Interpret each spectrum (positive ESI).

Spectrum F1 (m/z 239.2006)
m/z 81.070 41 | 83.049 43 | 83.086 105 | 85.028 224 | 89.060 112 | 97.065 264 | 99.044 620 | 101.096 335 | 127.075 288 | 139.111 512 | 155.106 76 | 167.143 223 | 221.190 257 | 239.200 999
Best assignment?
Ion formula C15H27O2+; adduct and structure open. Retention 320 s.
Fragment ions: 81.070: C6H9+ | 83.049: C5H7O+ | 83.086: C6H11+ | 85.028: C4H5O2+ | 97.065: C6H9O+ | 99.044: C5H7O2+ | 101.096: C6H13O+ | 127.075: C7H11O2+ | 139.111: C9H15O+ | 155.106: C9H15O2+ (C6H12 lost) | 167.143: C11H19O+ (C4H8O lost) | 221.190: C15H25O+ (H2O lost) | 239.200: C15H27O2+ (precursor)

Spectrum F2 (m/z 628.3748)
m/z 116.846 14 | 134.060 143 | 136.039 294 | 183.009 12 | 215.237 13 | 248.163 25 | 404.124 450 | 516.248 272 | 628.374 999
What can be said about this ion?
Neutral formula C38H49N3O5 ([M+H]+); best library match Bemotrizinol, SMILES CCCCC(CC)COc1ccc(-c2nc(-c3ccc(OC)cc3)nc(-c3ccc(OCC(CC)CCCC)cc3O)n2)c(O)c1. (Benzenoids > Phenol ethers). Retention 404 s.
Fragment ions: 134.060: C8H8NO+ | 136.039: C7H6NO2+ | 248.163: C15H22NO2+ | 404.124: C22H18N3O5+ | 516.248: C30H34N3O5+ | 628.374: C38H50N3O5+ (precursor)

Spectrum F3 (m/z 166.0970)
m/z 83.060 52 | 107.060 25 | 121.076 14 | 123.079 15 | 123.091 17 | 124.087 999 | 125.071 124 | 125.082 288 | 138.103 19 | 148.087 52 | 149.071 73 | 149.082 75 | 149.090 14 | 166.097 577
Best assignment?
Ion formula C8H12N3O+; adduct and structure open. Retention 459 s.
Fragment ions: 83.060: C4H7N2+ (C4H5NO lost) | 124.087: C6H10N3+ (C2H2O lost) | 125.071: C6H9N2O+ (C2H3N lost) | 148.087: C8H10N3+ (H2O lost) | 149.071: C8H9N2O+ (NH3 lost) | 166.097: C8H12N3O+ (precursor)

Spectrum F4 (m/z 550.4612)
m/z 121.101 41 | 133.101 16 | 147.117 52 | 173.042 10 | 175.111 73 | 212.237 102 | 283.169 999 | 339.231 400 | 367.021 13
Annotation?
Ion formula probably C37H60NO2+. Retention 322 s.
Fragment ions: 121.101: C9H13+ | 147.117: C11H15+ | 175.111: C12H15O+ | 212.237: C14H30N+ | 283.169: C19H23O2+ | 339.231: C23H31O2+

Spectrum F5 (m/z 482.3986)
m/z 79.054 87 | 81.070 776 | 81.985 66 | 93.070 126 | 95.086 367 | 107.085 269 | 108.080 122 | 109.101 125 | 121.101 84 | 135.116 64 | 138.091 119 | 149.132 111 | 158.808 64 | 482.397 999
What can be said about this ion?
C32H52NO2+; most likely C32H51NO2 as [M+H]+. No structure assigned. Retention 380 s.
Fragment ions: 79.054: C6H7+ | 81.070: C6H9+ | 93.070: C7H9+ | 95.086: C7H11+ | 107.085: C8H11+ | 108.080: C7H10N+ | 109.101: C8H13+ | 121.101: C9H13+ | 135.116: C10H15+ | 138.091: C8H12NO+ | 149.132: C11H17+ | 482.397: C32H52NO2+ (precursor)

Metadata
Acquired on: Q Exactive
This injection: run type: blank
Data set: Fractions Pseudomonas
Tags: Bioactivity guided fractionation
Repository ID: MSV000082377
